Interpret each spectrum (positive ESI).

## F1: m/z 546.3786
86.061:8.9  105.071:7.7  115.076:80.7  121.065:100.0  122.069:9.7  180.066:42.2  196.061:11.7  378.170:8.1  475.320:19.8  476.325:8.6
Composition C32H52NO6+; not identified further. Likely class: Steroids and steroid derivatives. Estimated probability 0.99. Elutes at 12.4 min.
Annotated peaks: 105.071 = C8H9+ | 115.076 = C6H11O2+ | 121.065 = C8H9O+ | 180.066 = C9H10NO3+ | 196.061 = C9H10NO4+ | 475.320 = C32H43O3+ loss of H9NO3

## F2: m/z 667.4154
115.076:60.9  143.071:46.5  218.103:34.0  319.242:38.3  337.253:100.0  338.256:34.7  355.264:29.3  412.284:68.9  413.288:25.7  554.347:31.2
Ion C35H59N2O10+, likely [M+NH4]+ of C35H55NO10; structure open. Likely class: Steroids and steroid derivatives. Estimated probability 0.94. Elutes at 12.1 min.
Annotated peaks: 115.076 = C6H11O2+ | 218.103 = C9H16NO5+ | 319.242 = C24H31+ | 337.253 = C24H33O+ | 355.264 = C24H35O2+ | 412.284 = C26H38NO3+

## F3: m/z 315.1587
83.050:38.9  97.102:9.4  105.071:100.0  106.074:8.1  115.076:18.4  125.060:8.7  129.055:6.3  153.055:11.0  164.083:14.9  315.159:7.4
Composition C19H23O4+; not identified further. Estimated probability 0.98. Elutes at 12.5 min.
Annotated peaks: 83.050 = C5H7O+ | 97.102 = C7H13+ | 105.071 = C8H9+ | 115.076 = C6H11O2+ | 125.060 = C7H9O2+ loss of C12H14O2 | 129.055 = C6H9O3+ loss of C13H14O | 153.055 = C8H9O3+ loss of C11H14O | 164.083 = C10H12O2+• | 315.159 = precursor

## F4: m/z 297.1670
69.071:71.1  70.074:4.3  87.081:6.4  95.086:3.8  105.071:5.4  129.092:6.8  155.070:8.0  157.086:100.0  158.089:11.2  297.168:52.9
Ion C14H26NaO5+, likely [M+Na]+ of C14H26O5; structure open. Another ion of the same compound would help confirm this. Estimated probability 0.92. Elutes at 12.7 min.
Annotated peaks: 69.071 = C5H9+ | 87.081 = C5H11O+ | 105.071 = C8H9+ loss of C6H17NaO5 | 129.092 = C7H13O2+ loss of C7H13NaO3 | 155.070 = C8H11O3+ loss of C6H15NaO2 | 157.086 = C8H13O3+ loss of C6H13NaO2 | 297.168 = precursor

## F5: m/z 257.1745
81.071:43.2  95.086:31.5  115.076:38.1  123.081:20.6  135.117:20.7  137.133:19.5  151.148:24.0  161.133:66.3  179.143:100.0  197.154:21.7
Ion C14H25O4+, likely [M+H]+ of C14H24O4; structure open. Estimated probability 0.88. Elutes at 12.3 min.
Annotated peaks: 81.071 = C6H9+ loss of C8H16O4 | 95.086 = C7H11+ loss of C7H14O4 | 115.076 = C6H11O2+ loss of C8H14O2 | 123.081 = C8H11O+ loss of C6H14O3 | 135.117 = C10H15+ loss of C4H10O4 | 137.133 = C10H17+ loss of C4H8O4 | 151.148 = C11H19+ loss of C3H6O4 | 161.133 = C12H17+ loss of C2H8O4 | 179.143 = C12H19O+ loss of C2H6O3 | 197.154 = C12H21O2+ loss of C2H4O2

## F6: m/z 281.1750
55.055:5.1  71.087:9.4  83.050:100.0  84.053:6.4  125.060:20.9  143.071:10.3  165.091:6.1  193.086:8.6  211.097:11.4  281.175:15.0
Composition C16H25O4+; not identified further. Estimated probability 1.00. Elutes at 13.0 min.
Annotated peaks: 55.055 = C4H7+ | 71.087 = C5H11+ | 83.050 = C5H7O+ loss of C11H18O3 | 125.060 = C7H9O2+ loss of C9H16O2 | 165.091 = C10H13O2+ loss of C6H12O2 | 193.086 = C11H13O3+ loss of C5H12O | 211.097 = C11H15O4+ loss of C5H10 | 281.175 = precursor

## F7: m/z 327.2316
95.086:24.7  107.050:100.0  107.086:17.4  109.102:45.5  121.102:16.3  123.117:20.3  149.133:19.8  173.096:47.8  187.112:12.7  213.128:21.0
Composition C22H31O2+; not identified further. Estimated probability 1.00. Elutes at 12.4 min.
Annotated peaks: 95.086 = C7H11+ | 107.050 = C7H7O+ | 107.086 = C8H11+ | 109.102 = C8H13+ | 121.102 = C9H13+ | 123.117 = C9H15+ | 149.133 = C11H17+ loss of C11H14O2 | 173.096 = C12H13O+ loss of C10H18O | 187.112 = C13H15O+ loss of C9H16O | 213.128 = C15H17O+ loss of C7H14O

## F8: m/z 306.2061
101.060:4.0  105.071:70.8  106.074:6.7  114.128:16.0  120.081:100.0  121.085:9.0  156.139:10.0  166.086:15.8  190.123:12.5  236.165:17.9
Ion C18H28NO3+, likely [M+H]+ of C18H27NO3; structure open. Likely class: Carboxylic acids and derivatives. Estimated probability 0.99. Elutes at 12.3 min.
Annotated peaks: 105.071 = C8H9+ | 114.128 = C7H16N+ loss of C11H12O3 | 120.081 = C8H10N+ loss of C10H18O3 | 156.139 = C9H18NO+ loss of C9H10O2 | 166.086 = C9H12NO2+ loss of C9H16O | 190.123 = C12H16NO+ loss of C6H12O2 | 236.165 = C14H22NO2+ loss of C4H6O

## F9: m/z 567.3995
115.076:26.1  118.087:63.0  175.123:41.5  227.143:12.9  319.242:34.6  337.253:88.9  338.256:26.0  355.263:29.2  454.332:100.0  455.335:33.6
Ion C31H55N2O7+, likely [M+NH4]+ of C31H51NO7; structure open. Likely class: Steroids and steroid derivatives. Estimated probability 0.95. Elutes at 12.5 min.
Annotated peaks: 115.076 = C6H11O2+ | 118.087 = C5H12NO2+ | 175.123 = C11H15N2+ | 227.143 = C16H19O+ | 454.332 = C29H44NO3+ loss of C2H11NO4

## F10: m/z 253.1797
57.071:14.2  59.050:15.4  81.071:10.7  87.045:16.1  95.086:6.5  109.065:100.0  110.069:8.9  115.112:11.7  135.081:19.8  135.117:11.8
Ion C15H25O3+, likely [M+H]+ of C15H24O3; structure open. Estimated probability 0.96. Elutes at 12.3 min.
Annotated peaks: 57.071 = C4H9+ loss of C11H16O3 | 59.050 = C3H7O+ loss of C12H18O2 | 81.071 = C6H9+ loss of C9H16O3 | 87.045 = C4H7O2+ loss of C11H18O | 95.086 = C7H11+ loss of C8H14O3 | 109.065 = C7H9O+ loss of C8H16O2 | 115.112 = C7H15O+ loss of C8H10O2 | 135.081 = C9H11O+ loss of C6H14O2 | 135.117 = C10H15+ loss of C5H10O3

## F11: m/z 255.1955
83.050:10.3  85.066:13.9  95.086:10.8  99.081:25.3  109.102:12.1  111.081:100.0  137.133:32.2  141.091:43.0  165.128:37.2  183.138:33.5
Ion C15H27O3+, likely [M+H]+ of C15H26O3; structure open. Estimated probability 0.94. Elutes at 13.0 min.
Annotated peaks: 83.050 = C5H7O+ loss of C10H20O2 | 85.066 = C5H9O+ loss of C10H18O2 | 95.086 = C7H11+ loss of C8H16O3 | 99.081 = C6H11O+ loss of C9H16O2 | 109.102 = C8H13+ loss of C7H14O3 | 111.081 = C7H11O+ loss of C8H16O2 | 137.133 = C10H17+ loss of C5H10O3 | 141.091 = C8H13O2+ loss of C7H14O | 165.128 = C11H17O+ loss of C4H10O2 | 183.138 = C11H19O2+ loss of C4H8O

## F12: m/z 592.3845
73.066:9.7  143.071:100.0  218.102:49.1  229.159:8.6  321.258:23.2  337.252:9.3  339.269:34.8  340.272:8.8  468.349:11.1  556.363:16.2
Ion C33H54NO8+, likely [M+H]+ of C33H53NO8; structure open. Likely class: Steroids and steroid derivatives. Estimated probability 0.92. Elutes at 12.8 min.
Annotated peaks: 73.066 = C4H9O+ | 218.102 = C9H16NO5+ | 229.159 = C16H21O+ | 321.258 = C24H33+ | 337.252 = C24H33O+ | 339.269 = C24H35O+ | 468.349 = C30H46NO3+ loss of C3H8O5 | 556.363 = C33H50NO6+ loss of 2 H2O

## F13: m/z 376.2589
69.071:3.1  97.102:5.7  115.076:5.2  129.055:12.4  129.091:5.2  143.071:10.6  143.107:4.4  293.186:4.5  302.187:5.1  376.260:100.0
Best ion formula, uncertain: C21H34N3O3+. Estimated probability 0.77. Elutes at 12.7 min.
Annotated peaks: 69.071 = C5H9+ | 97.102 = C7H13+ | 115.076 = C6H11O2+ | 129.055 = C6H9O3+ | 129.091 = C7H13O2+ | 143.107 = C8H15O2+ | 293.186 = C16H25N2O3+ loss of C5H9N | 302.187 = C17H24N3O2+ loss of C4H10O | 376.260 = precursor

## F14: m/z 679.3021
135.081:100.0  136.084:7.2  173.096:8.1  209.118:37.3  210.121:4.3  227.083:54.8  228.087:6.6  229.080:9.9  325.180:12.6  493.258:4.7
Ion C39H48ClO8+, likely [M+H]+ of C39H47ClO8; structure open. Likely class: Benzene and substituted derivatives. Estimated probability 0.92. Elutes at 12.7 min.
Annotated peaks: 135.081 = C9H11O+ | 173.096 = C12H13O+ | 209.118 = C12H17O3+ | 227.083 = C12H16ClO2+
Structure candidates for C39H47ClO8 [M+H]+, most likely first: CC(C)(c1ccc(OCC(O)CO)cc1)c1ccc(OCC(O)COc2ccc(C(C)(C)c3ccc(OCC(O)CCl)cc3)cc2)cc1 (in silico) (0.22) | none of these (0.78)

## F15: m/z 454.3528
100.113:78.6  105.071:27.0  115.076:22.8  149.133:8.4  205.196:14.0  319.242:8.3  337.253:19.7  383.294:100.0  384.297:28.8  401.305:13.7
Composition C26H48NO5+; not identified further. Likely class: Steroids and steroid derivatives. Estimated probability 0.97. Elutes at 13.1 min.
Annotated peaks: 105.071 = C8H9+ | 115.076 = C6H11O2+ | 149.133 = C11H17+ | 205.196 = C15H25+ | 337.253 = C24H33O+ loss of C2H15NO4 | 383.294 = C26H39O2+ loss of H9NO3 | 401.305 = C26H41O3+ loss of 2 H2O + NH3

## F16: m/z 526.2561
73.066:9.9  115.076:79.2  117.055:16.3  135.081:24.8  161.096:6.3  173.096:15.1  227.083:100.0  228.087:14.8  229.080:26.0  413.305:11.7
Ion C27H41ClNO7+, likely [M+NH4]+ of C27H37ClO7; structure open. Likely class: Benzene and substituted derivatives. Estimated probability 0.97. Elutes at 12.4 min.
Annotated peaks: 73.066 = C4H9O+ | 115.076 = C6H11O2+ | 117.055 = C5H9O3+ | 135.081 = C9H11O+ | 161.096 = C11H13O+ | 173.096 = C12H13O+ | 227.083 = C12H16ClO2+

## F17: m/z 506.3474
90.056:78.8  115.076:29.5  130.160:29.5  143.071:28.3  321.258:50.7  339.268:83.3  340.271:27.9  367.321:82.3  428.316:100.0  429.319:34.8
Ion C29H48NO6+, likely [M+H]+ of C29H47NO6; structure open. Likely class: Steroids and steroid derivatives. Estimated probability 0.97. Elutes at 12.8 min.
Annotated peaks: 90.056 = C3H8NO2+ | 115.076 = C6H11O2+ | 130.160 = C8H20N+ | 339.268 = C24H35O+ loss of C5H13NO5 | 367.321 = C23H43O3+ loss of C6H5NO3 | 428.316 = C27H42NO3+ loss of C2H6O3

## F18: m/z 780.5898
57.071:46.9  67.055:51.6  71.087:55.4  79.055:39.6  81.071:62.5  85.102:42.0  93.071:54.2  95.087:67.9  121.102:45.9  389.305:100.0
Composition C45H83NO7P+; not identified further. Likely class: Glycerophospholipids. Estimated probability 0.96. Elutes at 12.5 min.
Annotated peaks: 57.071 = C4H9+ | 67.055 = C5H7+ | 71.087 = C5H11+ | 79.055 = C6H7+ | 81.071 = C6H9+ | 85.102 = C6H13+ | 93.071 = C7H9+ | 95.087 = C7H11+ | 121.102 = C9H13+ | 389.305 = C25H41O3+

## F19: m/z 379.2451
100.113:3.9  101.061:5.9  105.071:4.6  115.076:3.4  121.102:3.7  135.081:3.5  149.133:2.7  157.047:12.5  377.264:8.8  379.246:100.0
Composition C20H36NaO5+; not identified further. Another ion of the same compound would help confirm this. Estimated probability 0.91. Elutes at 12.7 min.
Annotated peaks: 101.061 = C5H9O2+ | 105.071 = C8H9+ | 115.076 = C6H11O2+ | 121.102 = C9H13+ | 135.081 = C9H11O+ | 149.133 = C11H17+ | 157.047 = C5H10NaO4+ | 379.246 = precursor

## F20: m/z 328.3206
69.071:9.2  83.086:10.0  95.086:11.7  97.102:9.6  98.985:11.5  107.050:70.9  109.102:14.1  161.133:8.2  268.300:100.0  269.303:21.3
Ion C20H42NO2+, likely [M+H]+ of C20H41NO2; structure open. Estimated probability 0.78. Elutes at 12.7 min.
Annotated peaks: 69.071 = C5H9+ | 83.086 = C6H11+ | 95.086 = C7H11+ | 97.102 = C7H13+ | 109.102 = C8H13+ | 161.133 = C12H17+ loss of C8H25NO2 | 268.300 = C18H38N+ loss of C2H4O2

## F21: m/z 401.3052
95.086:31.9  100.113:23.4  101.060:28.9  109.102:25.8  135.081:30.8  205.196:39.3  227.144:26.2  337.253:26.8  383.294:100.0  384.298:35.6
Composition C26H41O3+; not identified further. Estimated probability 1.00. Elutes at 13.1 min.
Annotated peaks: 95.086 = C7H11+ | 101.060 = C5H9O2+ | 109.102 = C8H13+ | 135.081 = C9H11O+ | 205.196 = C15H25+ loss of C11H16O3 | 227.144 = C16H19O+ loss of C10H22O2 | 337.253 = C24H33O+ loss of C2H8O2 | 383.294 = C26H39O2+ loss of H2O

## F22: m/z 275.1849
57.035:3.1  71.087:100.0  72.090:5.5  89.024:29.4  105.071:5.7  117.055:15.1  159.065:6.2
Ion C14H27O5+, likely [M+H]+ of C14H26O5; structure open. Estimated probability 0.98. Elutes at 12.7 min.
Annotated peaks: 71.087 = C5H11+ | 89.024 = C3H5O3+ loss of C11H22O2 | 105.071 = C8H9+ loss of C6H18O5 | 117.055 = C5H9O3+ loss of C9H18O2 | 159.065 = C7H11O4+ loss of C7H16O

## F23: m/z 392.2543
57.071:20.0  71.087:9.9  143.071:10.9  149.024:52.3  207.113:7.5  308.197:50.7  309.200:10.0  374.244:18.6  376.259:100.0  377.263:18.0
Level 4: C21H34N3O4+. Elutes at 12.6 min.
Annotated peaks: 57.071 = C4H9+ | 71.087 = C5H11+ | 149.024 = C8H5O3+ | 207.113 = C11H15N2O2+ loss of C10H19NO2 | 308.197 = C16H26N3O3+ loss of C5H8O | 374.244 = C21H32N3O3+ loss of H2O

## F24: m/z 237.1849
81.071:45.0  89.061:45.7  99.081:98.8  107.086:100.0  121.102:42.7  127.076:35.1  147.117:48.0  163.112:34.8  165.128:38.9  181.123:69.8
Ion C15H25O2+, likely [M+H]+ of C15H24O2; structure open. Estimated probability 0.98. Elutes at 12.9 min.
Annotated peaks: 81.071 = C6H9+ loss of C9H16O2 | 99.081 = C6H11O+ loss of C9H14O | 107.086 = C8H11+ loss of C7H14O2 | 121.102 = C9H13+ loss of C6H12O2 | 127.076 = C7H11O2+ loss of C8H14 | 147.117 = C11H15+ loss of C4H10O2 | 163.112 = C11H15O+ loss of C4H10O | 165.128 = C11H17O+ loss of C4H8O | 181.123 = C11H17O2+ loss of C4H8

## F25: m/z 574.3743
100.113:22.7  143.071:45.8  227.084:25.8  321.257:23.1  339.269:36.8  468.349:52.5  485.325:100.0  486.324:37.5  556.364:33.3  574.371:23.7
Best ion formula, uncertain: C33H52NO7+. Another ion of the same compound would help confirm this. Estimated probability 0.89. Elutes at 12.8 min.
Annotated peaks: 100.113 = C6H14N+ | 321.257 = C24H33+ | 339.269 = C24H35O+ | 468.349 = C30H46NO3+ loss of C3H6O4 | 485.325 = C30H45O5+ loss of C3H7NO2 | 486.324 = C29H44NO5+ loss of C4H8O2 | 556.364 = C33H50NO6+ loss of H2O | 574.371 = precursor

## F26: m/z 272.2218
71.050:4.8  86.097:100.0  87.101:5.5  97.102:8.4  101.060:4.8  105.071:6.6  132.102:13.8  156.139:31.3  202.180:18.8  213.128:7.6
Ion C15H30NO3+, likely [M+H]+ of C15H29NO3; structure open. Estimated probability 1.00. Elutes at 12.3 min.
Annotated peaks: 71.050 = C4H7O+ | 86.097 = C5H12N+ loss of C10H18O3 | 97.102 = C7H13+ loss of C8H17NO3 | 101.060 = C5H9O2+ loss of C10H21NO | 105.071 = C8H9+ loss of C7H21NO3 | 132.102 = C6H14NO2+ loss of C9H16O | 156.139 = C9H18NO+ loss of C6H12O2 | 202.180 = C11H24NO2+ loss of C4H6O

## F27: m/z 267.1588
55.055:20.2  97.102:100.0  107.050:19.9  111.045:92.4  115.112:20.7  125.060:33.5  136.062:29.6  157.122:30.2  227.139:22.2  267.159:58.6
Composition C15H23O4+; not identified further. Estimated probability 1.00. Elutes at 12.4 min.
Annotated peaks: 55.055 = C4H7+ | 97.102 = C7H13+ loss of C8H10O4 | 107.050 = C7H7O+ loss of C8H16O3 | 111.045 = C6H7O2+ loss of C9H16O2 | 115.112 = C7H15O+ loss of C8H8O3 | 125.060 = C7H9O2+ loss of C8H14O2 | 157.122 = C9H17O2+ loss of C6H6O2 | 267.159 = precursor

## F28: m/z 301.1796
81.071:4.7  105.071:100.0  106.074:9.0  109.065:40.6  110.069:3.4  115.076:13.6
Composition C19H25O3+; not identified further. Likely class: Prenol lipids. Estimated probability 1.00. Elutes at 12.7 min.
Annotated peaks: 81.071 = C6H9+ | 105.071 = C8H9+ loss of C11H16O3 | 109.065 = C7H9O+ loss of C12H16O2 | 115.076 = C6H11O2+ loss of C13H14O

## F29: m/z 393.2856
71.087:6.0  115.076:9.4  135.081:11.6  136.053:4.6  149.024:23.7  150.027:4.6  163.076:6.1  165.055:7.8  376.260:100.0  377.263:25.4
Best ion formula, uncertain: C21H37N4O3+. Estimated probability 0.64. Elutes at 12.4 min.
Annotated peaks: 71.087 = C5H11+ | 115.076 = C6H11O2+ | 135.081 = C9H11O+ | 149.024 = C8H5O3+ | 163.076 = C10H11O2+ | 165.055 = C9H9O3+ | 376.260 = C21H34N3O3+ loss of NH3
Structure candidates for C21H33N3O3 [M+NH4]+, most likely first: CC(C)(C)C(=O)Nc1cc(NC(=O)C(C)(C)C)cc(NC(=O)C(C)(C)C)c1 (0.25) | none of these (0.75)

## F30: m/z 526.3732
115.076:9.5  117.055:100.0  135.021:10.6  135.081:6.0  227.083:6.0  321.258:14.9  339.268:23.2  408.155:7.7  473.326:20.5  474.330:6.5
Ion C29H52NO7+, likely [M+NH4]+ of C29H48O7; structure open. Likely class: Steroids and steroid derivatives. Estimated probability 0.94. Elutes at 12.8 min.
Annotated peaks: 115.076 = C6H11O2+ | 117.055 = C5H9O3+ | 135.081 = C9H11O+ | 473.326 = C29H45O5+ loss of 2 H2O + NH3

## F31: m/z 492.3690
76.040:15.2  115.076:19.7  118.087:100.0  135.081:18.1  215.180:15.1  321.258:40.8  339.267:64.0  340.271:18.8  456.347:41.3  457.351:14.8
Ion C29H50NO5+, likely [M+H]+ of C29H49NO5; structure open. Likely class: Steroids and steroid derivatives. Estimated probability 0.99. Elutes at 13.1 min.
Annotated peaks: 76.040 = C2H6NO2+ | 115.076 = C6H11O2+ | 118.087 = C5H12NO2+ | 135.081 = C9H11O+ | 215.180 = C16H23+ | 456.347 = C29H46NO3+ loss of 2 H2O

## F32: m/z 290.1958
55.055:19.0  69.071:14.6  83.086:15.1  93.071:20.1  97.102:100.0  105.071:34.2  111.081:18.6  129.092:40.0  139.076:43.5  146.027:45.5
Ion C14H28NO5+, likely [M+NH4]+ of C14H24O5; structure open. Estimated probability 0.98. Elutes at 12.4 min.
Annotated peaks: 55.055 = C4H7+ | 69.071 = C5H9+ | 83.086 = C6H11+ | 93.071 = C7H9+ loss of C7H19NO5 | 97.102 = C7H13+ loss of C7H15NO5 | 105.071 = C8H9+ loss of C6H19NO5 | 111.081 = C7H11O+ loss of C7H17NO4 | 129.092 = C7H13O2+ loss of C7H15NO3 | 139.076 = C8H11O2+ loss of C6H17NO3

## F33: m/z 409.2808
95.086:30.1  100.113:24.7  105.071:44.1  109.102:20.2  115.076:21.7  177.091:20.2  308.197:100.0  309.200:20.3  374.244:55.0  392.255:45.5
Level 4: C21H36N4O4 | [M+H]+. Elutes at 12.7 min.
Annotated peaks: 95.086 = C7H11+ | 100.113 = C6H14N+ | 105.071 = C8H9+ | 109.102 = C8H13+ | 115.076 = C6H11O2+ | 177.091 = C11H13O2+ | 308.197 = C16H26N3O3+ loss of C5H11NO | 374.244 = C21H32N3O3+ loss of H2O + NH3 | 392.255 = C21H34N3O4+ loss of NH3

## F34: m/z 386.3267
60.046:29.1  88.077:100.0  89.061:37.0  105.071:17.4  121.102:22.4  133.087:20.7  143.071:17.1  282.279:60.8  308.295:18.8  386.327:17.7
Composition C22H44NO4+; not identified further. Estimated probability 0.94. Elutes at 13.1 min.
Annotated peaks: 60.046 = C2H6NO+ | 88.077 = C4H10NO+ | 105.071 = C8H9+ | 121.102 = C9H13+ | 282.279 = C18H36NO+ loss of C4H8O3 | 308.295 = C20H38NO+ loss of C2H6O3 | 386.327 = precursor

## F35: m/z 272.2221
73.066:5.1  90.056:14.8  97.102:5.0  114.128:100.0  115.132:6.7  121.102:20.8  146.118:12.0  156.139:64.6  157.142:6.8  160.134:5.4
Ion C15H30NO3+, likely [M+H]+ of C15H29NO3; structure open. Estimated probability 0.97. Elutes at 12.9 min.
Annotated peaks: 73.066 = C4H9O+ loss of C11H21NO2 | 90.056 = C3H8NO2+ loss of C12H22O | 97.102 = C7H13+ loss of C8H17NO3 | 114.128 = C7H16N+ loss of C8H14O3 | 121.102 = C9H13+ loss of C6H17NO3 | 146.118 = C7H16NO2+ loss of C8H14O | 156.139 = C9H18NO+ loss of C6H12O2 | 160.134 = C8H18NO2+ loss of C7H12O

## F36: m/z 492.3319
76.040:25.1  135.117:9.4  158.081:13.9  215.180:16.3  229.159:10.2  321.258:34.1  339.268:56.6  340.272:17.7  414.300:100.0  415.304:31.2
Ion C28H46NO6+, likely [M+H]+ of C28H45NO6; structure open. Likely class: Steroids and steroid derivatives. Estimated probability 0.97. Elutes at 12.3 min.
Annotated peaks: 76.040 = C2H6NO2+ | 135.117 = C10H15+ | 158.081 = C7H12NO3+ | 215.180 = C16H23+ | 229.159 = C16H21O+ | 339.268 = C24H35O+ loss of C4H11NO5 | 414.300 = C26H40NO3+ loss of C2H6O3

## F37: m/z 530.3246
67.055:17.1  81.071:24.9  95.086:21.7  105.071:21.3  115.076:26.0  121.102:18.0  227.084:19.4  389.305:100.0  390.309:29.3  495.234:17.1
lysophosphatidylethanolamine; LPE 22:4; C27H48NO7P; [M+H]+. Elutes at 13.0 min.
Annotated peaks: 67.055 = C5H7+ | 81.071 = C6H9+ | 95.086 = C7H11+ | 105.071 = C8H9+ | 115.076 = C6H11O2+ | 121.102 = C9H13+ | 227.084 = C11H16O3P+ | 389.305 = C25H41O3+ loss of C2H8NO4P

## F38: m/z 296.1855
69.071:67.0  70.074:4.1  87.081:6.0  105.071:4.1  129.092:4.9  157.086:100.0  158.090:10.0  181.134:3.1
Ion C16H26NO4+, likely [M+NH4]+ of C16H22O4; structure open. Estimated probability 0.95. Elutes at 12.7 min.
Annotated peaks: 69.071 = C5H9+ | 87.081 = C5H11O+ | 105.071 = C8H9+ loss of C8H17NO4 | 129.092 = C7H13O2+ loss of C9H13NO2 | 157.086 = C8H13O3+ loss of C8H13NO

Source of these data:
Organism: Fusarium fujikuroi
Acquired on: Q Exactive
Sample: medium: high-nitrogen ICI medium (60 mM NH4NO3); treatment: unconditioned medium control; material: culture extract
Dataset: Fusarium
MassIVE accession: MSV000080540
